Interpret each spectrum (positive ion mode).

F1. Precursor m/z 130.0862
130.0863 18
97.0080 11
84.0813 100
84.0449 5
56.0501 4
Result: C6H12NO2+; most likely C6H11NO2 as [M+H]+. No structure assigned. Class: Carboxylic acids and derivatives. RT = 172 s.
Ranked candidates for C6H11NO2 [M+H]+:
Pipecolic acid, O=C(O)C1CCCCN1 0.47
N-Methyl-L-proline, CN1CCCC1C(=O)O 0.04
not listed 0.49

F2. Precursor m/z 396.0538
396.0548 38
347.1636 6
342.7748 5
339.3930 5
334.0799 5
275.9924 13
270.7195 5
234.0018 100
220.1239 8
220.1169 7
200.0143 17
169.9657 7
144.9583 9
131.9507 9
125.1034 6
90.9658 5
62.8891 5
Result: C12H23KNO7S2+; most likely C12H23NO7S2 as [M+K]+. No structure assigned. Class: Organooxygen compounds. Another ion of the same compound would help confirm this. RT = 174 s

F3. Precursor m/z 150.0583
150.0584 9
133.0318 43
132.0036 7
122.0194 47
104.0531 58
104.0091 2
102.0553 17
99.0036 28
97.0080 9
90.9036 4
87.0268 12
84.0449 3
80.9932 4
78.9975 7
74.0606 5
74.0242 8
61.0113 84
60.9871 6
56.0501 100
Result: Formula C5H11NO2S, ion [M+H]+. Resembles Methionine (CSCCC(N)C(=O)O) but not peak for peak; possibly an isomer. Compound class: Organic acids and derivatives > Carboxylic acids and derivatives. RT = 234 s

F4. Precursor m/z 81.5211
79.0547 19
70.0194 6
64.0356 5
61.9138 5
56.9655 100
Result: No confident match or formula. RT = 257 s

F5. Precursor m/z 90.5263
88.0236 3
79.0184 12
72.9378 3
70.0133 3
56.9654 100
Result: Not annotated. RT = 262 s

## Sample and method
Species: Arabidopsis thaliana
Instrument: Q Exactive
Preparation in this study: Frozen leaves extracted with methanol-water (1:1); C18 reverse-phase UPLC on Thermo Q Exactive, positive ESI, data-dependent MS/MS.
Genotype: sulfotransferase 2a mutant
Treatment: wounding
Extract: methanol-water (1:1)
Material: leaves
Setting: far-red enriched light
Time: 6 h after wounding
Method: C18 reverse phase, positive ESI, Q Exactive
Data set: Athaliana WT mutant 0-6h positive mode
MassIVE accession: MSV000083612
